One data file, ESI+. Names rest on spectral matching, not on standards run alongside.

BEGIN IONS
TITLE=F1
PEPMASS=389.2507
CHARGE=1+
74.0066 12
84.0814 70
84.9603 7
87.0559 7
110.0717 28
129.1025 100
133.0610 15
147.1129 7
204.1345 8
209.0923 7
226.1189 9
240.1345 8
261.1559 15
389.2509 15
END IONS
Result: Likely formula C16H32N6O5 ([M+H]+, ion C16H33N6O5+). Confidence 0.94. Elutes at 78 s.
Structure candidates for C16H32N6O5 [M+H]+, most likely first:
  7% Lys-Asn-Lys, NCCCCC(N)C(=O)NC(CC(N)=O)C(=O)NC(CCCCN)C(=O)O
  6% Asn-Lys-Lys, NCCCCC(NC(=O)C(CCCCN)NC(=O)C(N)CC(N)=O)C(=O)O
  87% not listed

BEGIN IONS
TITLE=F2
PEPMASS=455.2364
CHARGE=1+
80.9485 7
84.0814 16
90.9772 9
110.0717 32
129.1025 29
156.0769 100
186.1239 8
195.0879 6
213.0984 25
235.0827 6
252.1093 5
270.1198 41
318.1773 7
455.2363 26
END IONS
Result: Peaks explained: 270.1198 C10H16N5O4+, 156.0769 C6H10N3O2+, 129.1025 C6H13N2O+, 110.0717 C5H8N3+. Likely formula C18H30N8O6 ([M+H]+, ion C18H31N8O6+). Likely class: Polypeptides. Confidence 1.00. Elutes at 79 s.

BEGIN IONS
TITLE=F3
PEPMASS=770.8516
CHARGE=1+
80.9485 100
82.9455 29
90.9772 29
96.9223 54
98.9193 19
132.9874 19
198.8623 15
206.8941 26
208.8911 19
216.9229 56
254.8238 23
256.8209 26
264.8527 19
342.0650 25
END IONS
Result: No annotation. Elutes at 84 s.

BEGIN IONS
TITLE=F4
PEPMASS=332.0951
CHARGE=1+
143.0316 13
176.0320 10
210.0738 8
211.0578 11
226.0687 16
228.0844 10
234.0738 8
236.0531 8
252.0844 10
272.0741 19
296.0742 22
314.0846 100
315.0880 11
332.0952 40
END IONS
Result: Neutral losses: H2O (water) to 314.0846. N-acetylneuraminate, C11H19NO9, [M+Na]+, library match (level 2). SMILES C1C(O)C(NC(C)=O)C(C(O)C(O)CO)OC1(O)C(=O)O. Elutes at 89 s.

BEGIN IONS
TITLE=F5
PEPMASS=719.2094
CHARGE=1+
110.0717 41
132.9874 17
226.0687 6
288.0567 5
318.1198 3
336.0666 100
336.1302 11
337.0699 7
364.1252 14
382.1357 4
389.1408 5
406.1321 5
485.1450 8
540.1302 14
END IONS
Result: Unassigned. Elutes at 91 s.

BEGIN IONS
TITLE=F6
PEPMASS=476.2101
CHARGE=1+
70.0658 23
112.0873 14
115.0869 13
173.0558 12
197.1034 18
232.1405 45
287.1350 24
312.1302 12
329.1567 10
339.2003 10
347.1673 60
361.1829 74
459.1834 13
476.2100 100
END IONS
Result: Likely formula C17H29N7O9 ([M+H]+, ion C17H30N7O9+). Confidence 0.98. Elutes at 91 s.

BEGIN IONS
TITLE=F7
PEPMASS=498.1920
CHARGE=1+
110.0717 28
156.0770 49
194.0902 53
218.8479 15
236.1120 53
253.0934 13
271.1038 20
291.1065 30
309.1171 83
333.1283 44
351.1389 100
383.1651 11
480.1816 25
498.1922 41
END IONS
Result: Likely formula C17H29N7O9 ([M+Na]+, ion C17H29N7NaO9+). Another ion of the same compound would help confirm this. Confidence 0.93. Elutes at 92 s.

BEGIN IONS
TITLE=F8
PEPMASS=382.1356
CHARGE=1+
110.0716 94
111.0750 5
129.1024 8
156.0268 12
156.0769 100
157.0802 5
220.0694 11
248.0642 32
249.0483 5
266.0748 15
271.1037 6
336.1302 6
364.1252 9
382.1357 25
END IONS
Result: Likely formula C15H19N5O7 ([M+H]+, ion C15H20N5O7+). Confidence 0.98. Elutes at 95 s.
Structure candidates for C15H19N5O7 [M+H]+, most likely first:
  12% O=C(O)CC(NC(=O)C1CCC(=O)N1)C(=O)NC(Cc1cnc[nH]1)C(=O)O (in silico)
  88% not listed

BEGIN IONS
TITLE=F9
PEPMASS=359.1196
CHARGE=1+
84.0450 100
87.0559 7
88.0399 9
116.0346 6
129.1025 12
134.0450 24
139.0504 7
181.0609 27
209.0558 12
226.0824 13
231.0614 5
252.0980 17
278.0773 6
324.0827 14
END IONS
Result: Likely formula C13H18N4O8 ([M+H]+, ion C13H19N4O8+). Confidence 0.99. Elutes at 102 s.
Structure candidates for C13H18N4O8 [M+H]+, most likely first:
  21% NC(=O)CC(NC(=O)C1CCC(=O)N1)C(=O)NC(CC(=O)O)C(=O)O (in silico)
  79% not listed

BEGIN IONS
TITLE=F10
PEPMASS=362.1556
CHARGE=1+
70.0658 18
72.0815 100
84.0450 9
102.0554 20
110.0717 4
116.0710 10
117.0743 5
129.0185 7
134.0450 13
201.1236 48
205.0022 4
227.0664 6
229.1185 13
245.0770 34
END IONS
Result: Fragment formulas: 245.0770 C9H13N2O6+, 201.1236 C9H17N2O3+, 72.0815 C4H10N+. Likely formula C14H23N3O8 ([M+H]+, ion C14H24N3O8+). Confidence 1.00. Elutes at 113 s.
Structure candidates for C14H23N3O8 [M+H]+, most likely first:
  43% Val-Glu-Asp, CC(C)C(N)C(=O)NC(CCC(=O)O)C(=O)NC(CC(=O)O)C(=O)O
  57% not listed

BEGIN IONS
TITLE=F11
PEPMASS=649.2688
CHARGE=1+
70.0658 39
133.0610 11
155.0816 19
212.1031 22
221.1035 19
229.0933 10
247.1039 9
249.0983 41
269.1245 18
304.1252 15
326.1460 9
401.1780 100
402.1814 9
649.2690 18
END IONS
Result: Assigned ions: 401.1780 C15H25N6O7+, 212.1031 C9H14N3O3+, 70.0658 C4H8N+. Likely formula C26H36N10O10 ([M+H]+, ion C26H37N10O10+). Confidence 0.97. Elutes at 114 s.
Structure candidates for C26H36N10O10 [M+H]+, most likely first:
  14% O=C(O)CNC(=O)CNC(=O)CNC(=O)CNC(=O)CNC(=O)C1CCCN1C(=O)C(Cc1cnc[nH]1)NC(=O)C1CCC(=O)N1 (in silico)
  86% not listed

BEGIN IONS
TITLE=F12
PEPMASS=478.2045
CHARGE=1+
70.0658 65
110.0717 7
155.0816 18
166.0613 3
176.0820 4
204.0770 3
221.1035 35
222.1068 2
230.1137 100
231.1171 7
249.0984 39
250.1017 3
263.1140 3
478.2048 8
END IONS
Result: Likely formula C20H27N7O7 ([M+H]+, ion C20H28N7O7+). Confidence 1.00. Elutes at 116 s.
Structure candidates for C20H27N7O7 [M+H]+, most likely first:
  18% O=C(O)CNC(=O)CNC(=O)C1CCCN1C(=O)C(Cc1cnc[nH]1)NC(=O)C1CCC(=O)N1 (in silico)
  82% not listed

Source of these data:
Sample origin: Vipera
Mass spectrometer: Q Exactive HF
Study design: Top-down proteomics of venoms from twelve Turkish viper species. Each venom was analysed native and after reduction with TCEP to characterise venom proteoforms including disulfide-bonded ones.
Preparation in this study: Venom samples analysed native or reduced with TCEP; top-down LC-MS/MS on Q Exactive HF.
Sample: treatment: native (not reduced); material: venom
Title: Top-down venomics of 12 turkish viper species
